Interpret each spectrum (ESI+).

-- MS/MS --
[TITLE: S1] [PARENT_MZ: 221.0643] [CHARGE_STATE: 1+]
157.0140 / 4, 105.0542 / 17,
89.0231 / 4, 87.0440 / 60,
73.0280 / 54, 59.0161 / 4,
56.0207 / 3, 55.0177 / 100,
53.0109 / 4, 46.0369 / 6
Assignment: Likely formula C8H12O7 ([M+H]+, ion C8H13O7+). RT = 5.0 min.
Assigned peaks: 105.0542: C4H9O3+ loss of C4H4O4; 89.0231: C3H5O3+ loss of C5H8O4; 87.0440: C4H7O2+ loss of C4H6O5; 73.0280: C3H5O2+ loss of C5H8O5; 55.0177: C3H3O+ loss of C5H10O6

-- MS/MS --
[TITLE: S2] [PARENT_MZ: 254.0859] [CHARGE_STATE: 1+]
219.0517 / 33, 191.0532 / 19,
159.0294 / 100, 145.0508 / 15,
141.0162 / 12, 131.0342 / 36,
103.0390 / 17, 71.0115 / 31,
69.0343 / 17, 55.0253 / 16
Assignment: Likely formula C8H12O8 ([M+NH4]+, ion C8H16NO8+). RT = 2.3 min.
Possible structures for C8H12O8 [M+NH4]+ (probability): COC(=O)C(O)C(O)(CC(=O)O)C(=O)OC, p=11%; COC(=O)C1OC(O)C(O)OC1C(=O)OC (in silico), p=4%; not listed, p=85%
Assigned peaks: 159.0294: C6H7O5+ loss of C2H9NO3; 131.0342: C5H7O4+ loss of C3H9NO4; 103.0390: C4H7O3+ loss of C4H9NO5; 69.0343: C4H5O+ loss of C4H11NO7

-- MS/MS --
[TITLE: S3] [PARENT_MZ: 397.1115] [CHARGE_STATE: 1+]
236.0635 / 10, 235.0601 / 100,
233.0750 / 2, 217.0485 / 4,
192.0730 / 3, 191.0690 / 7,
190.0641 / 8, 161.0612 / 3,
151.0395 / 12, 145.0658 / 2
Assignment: Likely formula C18H20O10 ([M+H]+, ion C18H21O10+). RT = 4.8 min.
Possible structures for C18H20O10 [M+H]+ (probability): Cc1cc(OC2OC(CO)C(O)C(O)C2O)cc2oc(CC(=O)O)cc(=O)c12 (in silico), p=9%; Cc1cc(O)cc2oc(CC(=O)OC3OC(CO)C(O)C(O)C3O)cc(=O)c12 (in silico), p=3%; not listed, p=88%
Assigned peaks: 235.0601: C12H11O5+ loss of C6H10O5; 217.0485: C12H9O4+ loss of C6H12O6; 191.0690: C11H11O3+; 151.0395: C8H7O3+

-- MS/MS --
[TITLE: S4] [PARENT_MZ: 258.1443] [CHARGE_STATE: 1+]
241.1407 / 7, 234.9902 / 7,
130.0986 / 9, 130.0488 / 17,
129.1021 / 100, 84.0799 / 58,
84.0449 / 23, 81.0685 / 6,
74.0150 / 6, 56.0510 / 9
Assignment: Ion formula C11H20N3O4+; adduct and structure open. Likely class: Carboxylic acids and derivatives. RT = 2.4 min.
Possible structures for C11H21N3O5 [M+H-H2O]+ (probability): gamma-Glutamyllysine, NCCCCC(NC(=O)CCC(N)C(=O)O)C(=O)O, p=13%; not listed, p=87%
Assigned peaks: 130.0488: C5H8NO3+ loss of C6H12N2O; 129.1021: C6H13N2O+ loss of C5H7NO3; 84.0799: C5H10N+ loss of C6H10N2O4; 84.0449: C4H6NO+ loss of C7H14N2O3

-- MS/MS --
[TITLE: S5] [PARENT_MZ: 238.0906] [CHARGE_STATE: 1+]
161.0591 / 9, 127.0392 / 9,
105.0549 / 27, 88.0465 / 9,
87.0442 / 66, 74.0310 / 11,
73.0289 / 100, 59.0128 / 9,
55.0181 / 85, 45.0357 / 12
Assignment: Likely formula C8H12O7 ([M+NH4]+, ion C8H16NO7+). RT = 4.9 min.
Assigned peaks: 127.0392: C6H7O3+ loss of C2H9NO4; 105.0549: C4H9O3+ loss of C4H7NO4; 87.0442: C4H7O2+ loss of C4H9NO5; 73.0289: C3H5O2+ loss of C5H11NO5; 59.0128: C2H3O2+ loss of C6H13NO5; 55.0181: C3H3O+ loss of C5H13NO6

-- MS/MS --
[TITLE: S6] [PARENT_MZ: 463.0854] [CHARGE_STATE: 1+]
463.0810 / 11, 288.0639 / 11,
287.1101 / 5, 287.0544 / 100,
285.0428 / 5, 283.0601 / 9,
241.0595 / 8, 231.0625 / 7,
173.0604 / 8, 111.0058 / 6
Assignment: Ion formula C21H19O12+; adduct and structure open. Likely class: Flavonoids. RT = 4.4 min.
Possible structures (probability): O=C(O)C1OC(Oc2cc3c(O)cc(O)cc3[o+]c2-c2ccc(O)c(O)c2)C(O)C(O)C1O as [M]+, p=10%; O=C(O)C1OC(Oc2cc(O)c3cc(O)c(-c4ccc(O)c(O)c4)[o+]c3c2)C(O)C(O)C1O as [M]+, p=5%; Luteolin 7-glucuronide, O=C(O)C1OC(Oc2cc(O)c3c(=O)cc(-c4ccc(O)c(O)c4)oc3c2)C(O)C(O)C1O as [M+H]+, p=4%; not listed, p=81%
Assigned peaks: 463.0810: C21H19O12+ (precursor); 288.0639: C15H12O6+•; 287.0544: C15H11O6+ loss of C6H8O6; 283.0601: C16H11O5+ loss of C5H8O7

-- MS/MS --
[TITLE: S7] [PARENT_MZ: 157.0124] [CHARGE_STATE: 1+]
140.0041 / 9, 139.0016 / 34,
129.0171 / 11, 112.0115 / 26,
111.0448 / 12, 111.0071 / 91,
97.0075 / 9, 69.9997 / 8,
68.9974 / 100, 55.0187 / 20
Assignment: Ion formula C6H5O5+; adduct and structure open. May be an in-source fragment. RT = 2.2 min.
Assigned peaks: 129.0171: C5H5O4+ loss of CO; 111.0071: C5H3O3+ loss of CH2O2; 68.9974: C3HO2+ loss of C3H4O3; 55.0187: C3H3O+ loss of C3H2O4

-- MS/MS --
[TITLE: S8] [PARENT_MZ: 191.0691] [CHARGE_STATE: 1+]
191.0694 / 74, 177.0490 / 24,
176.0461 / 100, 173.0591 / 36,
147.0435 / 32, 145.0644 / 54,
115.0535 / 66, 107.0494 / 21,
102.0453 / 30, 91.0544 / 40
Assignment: Ion formula C11H11O3+; adduct and structure open. RT = 6.2 min.
Assigned peaks: 191.0694: C11H11O3+ (precursor); 176.0461: C10H8O3+•; 173.0591: C11H9O2+ loss of H2O; 147.0435: C9H7O2+ loss of C2H4O; 145.0644: C10H9O+ loss of CH2O2; 115.0535: C9H7+ loss of C2H4O3; 107.0494: C7H7O+ loss of C4H4O2; 102.0453: C8H6+•; 91.0544: C7H7+ loss of C4H4O3

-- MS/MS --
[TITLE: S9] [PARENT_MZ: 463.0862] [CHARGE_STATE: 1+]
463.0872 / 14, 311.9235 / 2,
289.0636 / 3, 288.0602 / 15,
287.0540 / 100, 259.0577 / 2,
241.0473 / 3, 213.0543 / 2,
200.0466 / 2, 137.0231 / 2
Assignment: Ion formula C21H19O12+; adduct and structure open. RT = 4.4 min.
Possible structures (probability): O=C(O)C1OC(Oc2cc3c(O)cc(O)cc3[o+]c2-c2ccc(O)c(O)c2)C(O)C(O)C1O as [M]+, p=10%; O=C(O)C1OC(Oc2cc(O)c3cc(O)c(-c4ccc(O)c(O)c4)[o+]c3c2)C(O)C(O)C1O as [M]+, p=5%; Luteolin 7-glucuronide, O=C(O)C1OC(Oc2cc(O)c3c(=O)cc(-c4ccc(O)c(O)c4)oc3c2)C(O)C(O)C1O as [M+H]+, p=4%; not listed, p=81%
Assigned peaks: 463.0872: C21H19O12+ (precursor); 287.0540: C15H11O6+ loss of C6H8O6

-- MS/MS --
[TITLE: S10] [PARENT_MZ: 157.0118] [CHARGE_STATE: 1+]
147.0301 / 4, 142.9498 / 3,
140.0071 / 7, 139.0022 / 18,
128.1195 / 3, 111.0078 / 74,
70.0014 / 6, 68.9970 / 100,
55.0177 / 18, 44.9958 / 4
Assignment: Likely formula C6H4O5 ([M+H]+, ion C6H5O5+). RT = 2.1 min.
Possible structures for C6H4O5 [M+H]+ (probability): 4-hydroxy-6-oxopyran-2-carboxylic acid, O=C(O)c1cc(O)cc(=O)o1, p=9%; 2-hydroxy-6-oxopyran-4-carboxylic acid, O=C(O)c1cc(O)oc(=O)c1, p=9%; 4-hydroxy-6-oxopyran-3-carboxylic acid, O=C(O)c1coc(=O)cc1O, p=6%; not listed, p=76%
Assigned peaks: 111.0078: C5H3O3+ loss of CH2O2; 68.9970: C3HO2+ loss of C3H4O3; 55.0177: C3H3O+ loss of C3H2O4

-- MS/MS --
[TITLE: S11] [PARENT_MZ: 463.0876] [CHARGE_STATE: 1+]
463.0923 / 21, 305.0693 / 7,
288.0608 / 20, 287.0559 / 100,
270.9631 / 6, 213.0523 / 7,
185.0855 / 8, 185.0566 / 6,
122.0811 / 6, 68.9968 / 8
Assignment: Ion formula C21H19O12+; adduct and structure open. Likely class: Flavonoids. RT = 4.4 min.
Possible structures (probability): O=C(O)C1OC(Oc2cc3c(O)cc(O)cc3[o+]c2-c2ccc(O)c(O)c2)C(O)C(O)C1O as [M]+, p=10%; O=C(O)C1OC(Oc2cc(O)c3cc(O)c(-c4ccc(O)c(O)c4)[o+]c3c2)C(O)C(O)C1O as [M]+, p=5%; Luteolin 7-glucuronide, O=C(O)C1OC(Oc2cc(O)c3c(=O)cc(-c4ccc(O)c(O)c4)oc3c2)C(O)C(O)C1O as [M+H]+, p=4%; not listed, p=81%
Assigned peaks: 287.0559: C15H11O6+ loss of C6H8O6; 68.9968: C3HO2+

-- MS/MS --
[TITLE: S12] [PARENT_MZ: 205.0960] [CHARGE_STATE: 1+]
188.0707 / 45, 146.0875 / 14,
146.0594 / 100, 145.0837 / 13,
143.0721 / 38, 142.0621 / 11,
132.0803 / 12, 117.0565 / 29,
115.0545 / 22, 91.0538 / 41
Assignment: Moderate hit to Tryptophan, NC(Cc1c[nH]c2ccccc12)C(=O)O; C11H12N2O2 as [M+H]+. The formula is firmer than the structure. Belongs to Organoheterocyclic compounds > Indoles and derivatives. RT = 3.7 min.
Assigned peaks: 188.0707: C11H10NO2+ loss of NH3; 146.0594: C9H8NO+ loss of C2H5NO; 143.0721: C10H9N+•; 132.0803: C9H10N+ loss of C2H3NO2; 117.0565: C8H7N+•; 115.0545: C9H7+ loss of C2H6N2O2; 91.0538: C7H7+ loss of C4H6N2O2

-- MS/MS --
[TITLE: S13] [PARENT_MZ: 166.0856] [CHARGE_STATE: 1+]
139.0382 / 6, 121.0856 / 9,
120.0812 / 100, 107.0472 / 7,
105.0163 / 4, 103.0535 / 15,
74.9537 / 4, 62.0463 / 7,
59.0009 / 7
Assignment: C9H11NO2, seen as [M+H]+; assigned to Phenylalanine, NC(Cc1ccccc1)C(=O)O. RT = 2.7 min.
Possible structures for C9H11NO2 [M+H]+ (probability): Phenylalanine, NC(Cc1ccccc1)C(=O)O, p=91%; not listed, p=9%
Assigned peaks: 120.0812: C8H10N+ phenylalanine immonium; 103.0535: C8H7+ loss of CH5NO2

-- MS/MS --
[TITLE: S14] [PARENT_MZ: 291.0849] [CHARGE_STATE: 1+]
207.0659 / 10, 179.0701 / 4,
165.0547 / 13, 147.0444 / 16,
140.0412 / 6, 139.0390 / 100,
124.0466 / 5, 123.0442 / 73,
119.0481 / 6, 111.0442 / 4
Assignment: C15H14O6, seen as [M+H]+. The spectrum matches epicatechin, Oc1cc(O)c2c(c1)OC(c1ccc(O)c(O)c1)C(O)C2 (MSI level 2). Ambiguous: 3`,4,4`,5,7-Pentahydroxyflavan (Oc1cc(O)c2c(c1)OC(c1ccc(O)c(O)c1)CC2O) fits too. RT = 5.5 min.
Assigned peaks: 207.0659: C11H11O4+ loss of C4H4O2; 179.0701: C10H11O3+ loss of C5H4O3; 165.0547: C9H9O3+ loss of C6H6O3; 147.0444: C9H7O2+ loss of C6H8O4; 139.0390: C7H7O3+ loss of C8H8O3; 123.0442: C7H7O2+ loss of C8H8O4; 119.0481: C8H7O+ loss of C7H8O5; 111.0442: C6H7O2+ loss of C9H8O4

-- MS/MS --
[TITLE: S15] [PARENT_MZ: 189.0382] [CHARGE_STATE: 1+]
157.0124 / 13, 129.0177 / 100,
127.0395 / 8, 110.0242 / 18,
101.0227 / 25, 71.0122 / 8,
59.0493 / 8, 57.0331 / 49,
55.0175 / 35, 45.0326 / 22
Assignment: Ion formula C7H9O6+; adduct and structure open. RT = 2.1 min.
Assigned peaks: 157.0124: C6H5O5+ loss of CH4O; 129.0177: C5H5O4+ loss of C2H4O2; 127.0395: C6H7O3+ loss of CH2O3; 101.0227: C4H5O3+ loss of C3H4O3; 71.0122: C3H3O2+ loss of C4H6O4; 59.0493: C3H7O+ loss of C4H2O5; 57.0331: C3H5O+ loss of C4H4O5; 55.0175: C3H3O+ loss of C4H6O5; 45.0326: C2H5O+ loss of C5H4O5

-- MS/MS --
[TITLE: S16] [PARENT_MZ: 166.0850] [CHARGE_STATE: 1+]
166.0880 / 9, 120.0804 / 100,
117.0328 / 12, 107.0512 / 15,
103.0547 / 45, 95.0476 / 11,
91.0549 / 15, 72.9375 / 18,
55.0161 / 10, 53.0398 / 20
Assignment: Likely formula C9H11NO2 ([M+H]+, ion C9H12NO2+). RT = 2.8 min.
Possible structures for C9H11NO2 [M+H]+ (probability): Phenylalanine, NC(Cc1ccccc1)C(=O)O, p=29%; not listed, p=71%
Assigned peaks: 120.0804: C8H10N+ loss of CH2O2; 117.0328: C8H5O+ loss of CH7NO; 103.0547: C8H7+ loss of CH5NO2; 91.0549: C7H7+ loss of C2H5NO2

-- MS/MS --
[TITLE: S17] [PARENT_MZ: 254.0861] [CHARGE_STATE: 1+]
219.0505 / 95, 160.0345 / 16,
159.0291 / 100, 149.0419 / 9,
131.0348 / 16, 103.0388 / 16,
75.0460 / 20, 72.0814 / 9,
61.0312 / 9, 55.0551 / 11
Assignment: Likely formula C8H12O8 ([M+NH4]+, ion C8H16NO8+). RT = 3.5 min.
Possible structures for C8H12O8 [M+NH4]+ (probability): COC(=O)C(O)C(O)(C(=O)OC)C(=O)OC (in silico), p=13%; COC(=O)C(O)C(O)(CC(=O)O)C(=O)OC, p=9%; not listed, p=78%
Assigned peaks: 219.0505: C8H11O7+ loss of H2O + NH3; 159.0291: C6H7O5+ loss of C2H9NO3; 103.0388: C4H7O3+ loss of C4H9NO5; 55.0551: C4H7+ loss of C4H9NO8

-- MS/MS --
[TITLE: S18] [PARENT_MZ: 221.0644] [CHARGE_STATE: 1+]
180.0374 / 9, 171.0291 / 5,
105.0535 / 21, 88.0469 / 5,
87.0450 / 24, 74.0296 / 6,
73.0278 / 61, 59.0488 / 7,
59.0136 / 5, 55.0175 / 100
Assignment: Likely formula C8H12O7 ([M+H]+, ion C8H13O7+). RT = 4.9 min.
Assigned peaks: 171.0291: C7H7O5+ loss of CH6O2; 105.0535: C4H9O3+ loss of C4H4O4; 73.0278: C3H5O2+ loss of C5H8O5; 59.0488: C3H7O+ loss of C5H6O6; 59.0136: C2H3O2+ loss of C6H10O5; 55.0175: C3H3O+ loss of C5H10O6

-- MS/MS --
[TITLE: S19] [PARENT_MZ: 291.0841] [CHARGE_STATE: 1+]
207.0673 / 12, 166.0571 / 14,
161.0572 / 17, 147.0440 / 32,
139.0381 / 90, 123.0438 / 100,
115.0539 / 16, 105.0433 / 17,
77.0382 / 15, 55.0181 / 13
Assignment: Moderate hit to epicatechin, Oc1cc(O)c2c(c1)OC(c1ccc(O)c(O)c1)C(O)C2; C15H14O6 as [M+H]+. The formula is firmer than the structure. The spectrum does not separate it from 3`,4,4`,5,7-Pentahydroxyflavan (Oc1cc(O)c2c(c1)OC(c1ccc(O)c(O)c1)CC2O). (Flavonoids). RT = 4.6 min.
Assigned peaks: 147.0440: C9H7O2+ loss of C6H8O4; 139.0381: C7H7O3+ loss of C8H8O3; 123.0438: C7H7O2+ loss of C8H8O4; 115.0539: C9H7+ loss of C6H8O6; 55.0181: C3H3O+

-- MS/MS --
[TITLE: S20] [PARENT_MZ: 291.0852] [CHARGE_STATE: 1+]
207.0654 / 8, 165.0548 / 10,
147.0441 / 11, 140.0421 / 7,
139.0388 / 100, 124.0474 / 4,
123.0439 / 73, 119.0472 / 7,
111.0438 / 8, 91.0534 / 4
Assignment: [M+H]+, C15H14O6, Oc1cc(O)c2c(c1)OC(c1ccc(O)c(O)c1)C(O)C2, epicatechin [level 2] Ambiguous: 3`,4,4`,5,7-Pentahydroxyflavan (Oc1cc(O)c2c(c1)OC(c1ccc(O)c(O)c1)CC2O) fits too. (Flavonoids). RT = 5.5 min.
Assigned peaks: 207.0654: C11H11O4+ loss of C4H4O2; 165.0548: C9H9O3+ loss of C6H6O3; 147.0441: C9H7O2+ loss of C6H8O4; 139.0388: C7H7O3+ loss of C8H8O3; 123.0439: C7H7O2+ loss of C8H8O4; 111.0438: C6H7O2+ loss of C9H8O4; 91.0534: C7H7+

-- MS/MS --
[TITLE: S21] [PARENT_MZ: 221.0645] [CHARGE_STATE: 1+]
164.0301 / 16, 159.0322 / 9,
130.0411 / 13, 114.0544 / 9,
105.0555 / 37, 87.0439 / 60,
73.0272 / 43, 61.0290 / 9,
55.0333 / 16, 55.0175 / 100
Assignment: Ion formula C8H13O7+; adduct and structure open. This ion alone may not settle the call. RT = 4.9 min.
Assigned peaks: 87.0439: C4H7O2+ loss of C4H6O5; 61.0290: C2H5O2+ loss of C6H8O5; 55.0175: C3H3O+ loss of C5H10O6

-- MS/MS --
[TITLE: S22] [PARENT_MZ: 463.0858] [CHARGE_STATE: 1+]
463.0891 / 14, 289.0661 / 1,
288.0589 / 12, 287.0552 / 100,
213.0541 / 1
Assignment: Ion formula C21H19O12+; adduct and structure open. Likely class: Flavonoids. RT = 4.5 min.
Possible structures (probability): O=C(O)C1OC(Oc2cc3c(O)cc(O)cc3[o+]c2-c2ccc(O)c(O)c2)C(O)C(O)C1O as [M]+, p=10%; O=C(O)C1OC(Oc2cc(O)c3cc(O)c(-c4ccc(O)c(O)c4)[o+]c3c2)C(O)C(O)C1O as [M]+, p=5%; Luteolin 7-glucuronide, O=C(O)C1OC(Oc2cc(O)c3c(=O)cc(-c4ccc(O)c(O)c4)oc3c2)C(O)C(O)C1O as [M+H]+, p=4%; not listed, p=81%
Assigned peaks: 463.0891: C21H19O12+ (precursor); 287.0552: C15H11O6+ loss of C6H8O6

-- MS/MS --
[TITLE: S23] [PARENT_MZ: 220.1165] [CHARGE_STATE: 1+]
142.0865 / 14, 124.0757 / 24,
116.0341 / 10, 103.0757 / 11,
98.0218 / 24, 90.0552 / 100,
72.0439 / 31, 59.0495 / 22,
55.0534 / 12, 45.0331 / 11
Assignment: Tentative: pantothenic acid (C9H17NO5, [M+H]+), O=C(O)CCNC(=O)C(O)C(C)(C)CO, or a close isomer. RT = 3.3 min.
Assigned peaks: 142.0865: C7H12NO2+ loss of C2H6O3; 124.0757: C7H10NO+ loss of C2H8O4; 116.0341: C4H6NO3+ loss of C5H12O2; 103.0757: C5H11O2+ loss of C4H7NO3; 90.0552: C3H8NO2+ loss of C6H10O3; 72.0439: C3H6NO+ loss of C6H12O4; 59.0495: C3H7O+ loss of C6H11NO4

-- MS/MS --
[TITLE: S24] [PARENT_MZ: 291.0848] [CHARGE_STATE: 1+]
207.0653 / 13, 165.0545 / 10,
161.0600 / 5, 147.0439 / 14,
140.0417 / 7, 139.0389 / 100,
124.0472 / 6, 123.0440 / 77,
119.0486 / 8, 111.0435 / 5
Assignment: C15H14O6, seen as [M+H]+. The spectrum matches epicatechin, Oc1cc(O)c2c(c1)OC(c1ccc(O)c(O)c1)C(O)C2 (MSI level 2). Ambiguous: 3`,4,4`,5,7-Pentahydroxyflavan (Oc1cc(O)c2c(c1)OC(c1ccc(O)c(O)c1)CC2O) fits too. RT = 5.6 min.
Assigned peaks: 207.0653: C11H11O4+ loss of C4H4O2; 165.0545: C9H9O3+ loss of C6H6O3; 161.0600: C10H9O2+ loss of C5H6O4; 147.0439: C9H7O2+ loss of C6H8O4; 139.0389: C7H7O3+ loss of C8H8O3; 123.0440: C7H7O2+ loss of C8H8O4; 119.0486: C8H7O+ loss of C7H8O5; 111.0435: C6H7O2+ loss of C9H8O4

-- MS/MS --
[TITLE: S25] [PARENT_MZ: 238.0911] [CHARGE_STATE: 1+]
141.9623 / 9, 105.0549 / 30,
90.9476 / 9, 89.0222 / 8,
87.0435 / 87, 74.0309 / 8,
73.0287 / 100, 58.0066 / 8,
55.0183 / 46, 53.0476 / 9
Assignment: Likely formula C8H12O7 ([M+NH4]+, ion C8H16NO7+). RT = 4.9 min.
Assigned peaks: 105.0549: C4H9O3+ loss of C4H7NO4; 89.0222: C3H5O3+ loss of C5H11NO4; 87.0435: C4H7O2+ loss of C4H9NO5; 73.0287: C3H5O2+ loss of C5H11NO5; 55.0183: C3H3O+ loss of C5H13NO6

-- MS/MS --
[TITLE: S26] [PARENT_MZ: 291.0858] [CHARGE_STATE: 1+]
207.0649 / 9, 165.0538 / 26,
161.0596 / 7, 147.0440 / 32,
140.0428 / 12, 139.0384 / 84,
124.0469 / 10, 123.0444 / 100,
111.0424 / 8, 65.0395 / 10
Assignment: C15H14O6, [M+H]+: epicatechin or an isomer (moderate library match). C1(c2ccc(O)c(O)c2)Oc2cc(O)cc(O)c2CC1O The spectrum does not separate it from 3`,4,4`,5,7-Pentahydroxyflavan (Oc1cc(O)c2c(c1)OC(c1ccc(O)c(O)c1)CC2O). RT = 5.5 min.
Assigned peaks: 207.0649: C11H11O4+ loss of C4H4O2; 165.0538: C9H9O3+ loss of C6H6O3; 161.0596: C10H9O2+ loss of C5H6O4; 147.0440: C9H7O2+ loss of C6H8O4; 139.0384: C7H7O3+ loss of C8H8O3; 123.0444: C7H7O2+ loss of C8H8O4

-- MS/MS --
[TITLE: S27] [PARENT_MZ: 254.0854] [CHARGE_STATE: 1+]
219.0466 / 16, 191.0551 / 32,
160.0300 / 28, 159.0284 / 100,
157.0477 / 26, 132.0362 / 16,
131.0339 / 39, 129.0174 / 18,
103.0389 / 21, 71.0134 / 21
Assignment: Likely formula C8H12O8 ([M+NH4]+, ion C8H16NO8+). RT = 2.3 min.
Possible structures for C8H12O8 [M+NH4]+ (probability): COC(=O)C(O)C(O)(CC(=O)O)C(=O)OC, p=11%; COC(=O)C1OC(O)C(O)OC1C(=O)OC (in silico), p=4%; not listed, p=85%
Assigned peaks: 191.0551: C7H11O6+ loss of CH5NO2; 159.0284: C6H7O5+ loss of C2H9NO3; 131.0339: C5H7O4+ loss of C3H9NO4; 129.0174: C5H5O4+ loss of C3H11NO4; 103.0389: C4H7O3+ loss of C4H9NO5; 71.0134: C3H3O2+ loss of C5H13NO6

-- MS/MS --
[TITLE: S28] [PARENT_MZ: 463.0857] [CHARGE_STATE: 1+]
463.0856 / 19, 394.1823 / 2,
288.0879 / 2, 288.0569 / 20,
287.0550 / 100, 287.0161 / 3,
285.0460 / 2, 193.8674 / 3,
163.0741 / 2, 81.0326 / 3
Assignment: Ion formula C21H19O12+; adduct and structure open. Likely class: Flavonoids. RT = 4.4 min.
Possible structures (probability): O=C(O)C1OC(Oc2cc3c(O)cc(O)cc3[o+]c2-c2ccc(O)c(O)c2)C(O)C(O)C1O as [M]+, p=10%; O=C(O)C1OC(Oc2cc(O)c3cc(O)c(-c4ccc(O)c(O)c4)[o+]c3c2)C(O)C(O)C1O as [M]+, p=5%; Luteolin 7-glucuronide, O=C(O)C1OC(Oc2cc(O)c3c(=O)cc(-c4ccc(O)c(O)c4)oc3c2)C(O)C(O)C1O as [M+H]+, p=4%; not listed, p=81%
Assigned peaks: 463.0856: C21H19O12+ (precursor); 287.0550: C15H11O6+ loss of C6H8O6

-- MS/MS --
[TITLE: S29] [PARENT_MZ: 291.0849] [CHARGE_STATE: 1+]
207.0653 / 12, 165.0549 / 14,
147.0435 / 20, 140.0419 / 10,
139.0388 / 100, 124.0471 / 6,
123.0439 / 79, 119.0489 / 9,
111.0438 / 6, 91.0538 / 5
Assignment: [M+H]+, C15H14O6, Oc1cc(O)c2c(c1)OC(c1ccc(O)c(O)c1)C(O)C2, epicatechin [level 2] The spectrum does not separate it from 3`,4,4`,5,7-Pentahydroxyflavan (Oc1cc(O)c2c(c1)OC(c1ccc(O)c(O)c1)CC2O). Belongs to Phenylpropanoids and polyketides > Flavonoids. RT = 5.6 min.
Assigned peaks: 207.0653: C11H11O4+ loss of C4H4O2; 165.0549: C9H9O3+ loss of C6H6O3; 147.0435: C9H7O2+ loss of C6H8O4; 139.0388: C7H7O3+ loss of C8H8O3; 123.0439: C7H7O2+ loss of C8H8O4; 119.0489: C8H7O+ loss of C7H8O5; 111.0438: C6H7O2+ loss of C9H8O4; 91.0538: C7H7+

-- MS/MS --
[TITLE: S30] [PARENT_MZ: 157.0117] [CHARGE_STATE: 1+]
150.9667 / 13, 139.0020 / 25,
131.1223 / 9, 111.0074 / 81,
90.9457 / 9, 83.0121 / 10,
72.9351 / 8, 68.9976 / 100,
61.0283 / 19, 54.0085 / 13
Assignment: Ion formula C6H5O5+; adduct and structure open. May be an in-source fragment. RT = 2.3 min.
Assigned peaks: 111.0074: C5H3O3+ loss of CH2O2; 83.0121: C4H3O2+ loss of C2H2O3; 68.9976: C3HO2+ loss of C3H4O3

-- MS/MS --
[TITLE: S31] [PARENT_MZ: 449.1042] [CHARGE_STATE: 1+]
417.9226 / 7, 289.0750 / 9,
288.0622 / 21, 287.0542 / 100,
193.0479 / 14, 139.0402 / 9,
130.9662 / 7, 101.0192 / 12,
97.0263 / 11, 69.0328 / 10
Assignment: Ion formula C21H21O11+; adduct and structure open. Likely class: Flavonoids. RT = 5.5 min.
Assigned peaks: 288.0622: C15H12O6+•; 287.0542: C15H11O6+ loss of C6H10O5; 69.0328: C4H5O+

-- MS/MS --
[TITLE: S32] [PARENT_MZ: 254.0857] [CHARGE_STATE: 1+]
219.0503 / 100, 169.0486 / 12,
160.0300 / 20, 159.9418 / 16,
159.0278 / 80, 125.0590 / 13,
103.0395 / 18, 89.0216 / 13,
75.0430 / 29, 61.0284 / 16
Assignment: Likely formula C8H12O8 ([M+NH4]+, ion C8H16NO8+). RT = 3.4 min.
Possible structures for C8H12O8 [M+NH4]+ (probability): COC(=O)C(O)C(O)(C(=O)OC)C(=O)OC (in silico), p=13%; COC(=O)C(O)C(O)(CC(=O)O)C(=O)OC, p=9%; not listed, p=78%
Assigned peaks: 219.0503: C8H11O7+ loss of H2O + NH3; 159.0278: C6H7O5+ loss of C2H9NO3; 125.0590: C7H9O2+ loss of CH7NO6; 103.0395: C4H7O3+ loss of C4H9NO5; 75.0430: C3H7O2+ loss of C5H9NO6; 61.0284: C2H5O2+ loss of C6H11NO6

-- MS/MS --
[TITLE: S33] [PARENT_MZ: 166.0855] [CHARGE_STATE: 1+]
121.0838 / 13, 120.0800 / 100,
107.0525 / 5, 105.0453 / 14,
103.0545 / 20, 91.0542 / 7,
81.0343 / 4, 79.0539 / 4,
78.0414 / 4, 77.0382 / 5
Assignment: C9H11NO2, seen as [M+H]+; assigned to Phenylalanine, NC(Cc1ccccc1)C(=O)O. Likely class: Carboxylic acids and derivatives. RT = 2.8 min.
Possible structures for C9H11NO2 [M+H]+ (probability): Phenylalanine, NC(Cc1ccccc1)C(=O)O, p=92%; not listed, p=8%
Assigned peaks: 120.0800: C8H10N+ phenylalanine immonium; 103.0545: C8H7+ loss of CH5NO2; 91.0542: C7H7+ benzyl/tropylium; 79.0539: C6H7+ loss of C3H5NO2; 77.0382: C6H5+ phenyl

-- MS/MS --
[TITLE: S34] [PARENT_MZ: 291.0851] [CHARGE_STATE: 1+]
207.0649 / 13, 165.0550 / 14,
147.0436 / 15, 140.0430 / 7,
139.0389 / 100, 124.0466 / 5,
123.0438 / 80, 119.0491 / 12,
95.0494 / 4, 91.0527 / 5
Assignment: Putatively epicatechin (C15H14O6, [M+H]+): Oc1cc(O)c2c(c1)OC(c1ccc(O)c(O)c1)C(O)C2 Alternative with the same formula: 3`,4,4`,5,7-Pentahydroxyflavan (Oc1cc(O)c2c(c1)OC(c1ccc(O)c(O)c1)CC2O). Compound class: Flavonoids. RT = 5.5 min.
Assigned peaks: 207.0649: C11H11O4+ loss of C4H4O2; 165.0550: C9H9O3+ loss of C6H6O3; 147.0436: C9H7O2+ loss of C6H8O4; 139.0389: C7H7O3+ loss of C8H8O3; 123.0438: C7H7O2+ loss of C8H8O4; 119.0491: C8H7O+ loss of C7H8O5; 95.0494: C6H7O+ loss of C9H8O5

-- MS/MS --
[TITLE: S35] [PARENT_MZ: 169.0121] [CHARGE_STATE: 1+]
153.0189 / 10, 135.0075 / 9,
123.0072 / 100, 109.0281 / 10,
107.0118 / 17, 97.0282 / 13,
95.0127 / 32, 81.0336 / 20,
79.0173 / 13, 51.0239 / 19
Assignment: Ion formula C7H5O5+; adduct and structure open. RT = 2.2 min.
Assigned peaks: 97.0282: C5H5O2+ loss of C2O3; 95.0127: C5H3O2+ loss of C2H2O3; 81.0336: C5H5O+ loss of C2O4; 79.0173: C5H3O+ loss of C2H2O4

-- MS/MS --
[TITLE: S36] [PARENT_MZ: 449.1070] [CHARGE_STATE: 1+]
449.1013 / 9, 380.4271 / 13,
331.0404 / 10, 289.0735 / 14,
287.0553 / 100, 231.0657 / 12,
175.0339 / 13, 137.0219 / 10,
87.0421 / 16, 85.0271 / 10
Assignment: Ion formula C21H21O11+; adduct and structure open. Likely class: Flavonoids. RT = 5.5 min.
Assigned peaks: 287.0553: C15H11O6+ loss of C6H10O5; 231.0657: C13H11O4+

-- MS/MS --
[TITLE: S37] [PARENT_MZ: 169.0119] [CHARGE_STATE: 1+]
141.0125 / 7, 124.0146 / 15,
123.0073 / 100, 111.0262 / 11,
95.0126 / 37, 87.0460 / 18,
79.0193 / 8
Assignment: Ion formula C7H5O5+; adduct and structure open. RT = 2.1 min.
Assigned peaks: 124.0146: C6H4O3+•; 95.0126: C5H3O2+ loss of C2H2O3

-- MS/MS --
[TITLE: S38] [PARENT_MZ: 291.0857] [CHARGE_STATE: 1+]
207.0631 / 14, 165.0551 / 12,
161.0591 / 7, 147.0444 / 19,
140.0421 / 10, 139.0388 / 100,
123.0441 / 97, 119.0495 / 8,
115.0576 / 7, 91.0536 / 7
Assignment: [M+H]+, C15H14O6, Oc1cc(O)c2c(c1)OC(c1ccc(O)c(O)c1)C(O)C2, epicatechin [level 2] Alternative with the same formula: 3`,4,4`,5,7-Pentahydroxyflavan (Oc1cc(O)c2c(c1)OC(c1ccc(O)c(O)c1)CC2O). RT = 5.5 min.
Assigned peaks: 165.0551: C9H9O3+ loss of C6H6O3; 161.0591: C10H9O2+ loss of C5H6O4; 147.0444: C9H7O2+ loss of C6H8O4; 139.0388: C7H7O3+ loss of C8H8O3; 123.0441: C7H7O2+ loss of C8H8O4; 119.0495: C8H7O+ loss of C7H8O5; 91.0536: C7H7+

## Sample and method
Organism or sample type: Nepenthes x ventrata
Instrument: Bruker Daltonics maXis series
Time: 72 h
Treatment: untreated (no prey)
Extract: polar (methanol buffer)
Material: pitcher tissue
Method: concentrated injection, positive mode
Dataset: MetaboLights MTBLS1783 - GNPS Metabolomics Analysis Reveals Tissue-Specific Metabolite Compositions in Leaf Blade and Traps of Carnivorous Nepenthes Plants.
Tags: GNPS Metabolomics MetaboLights
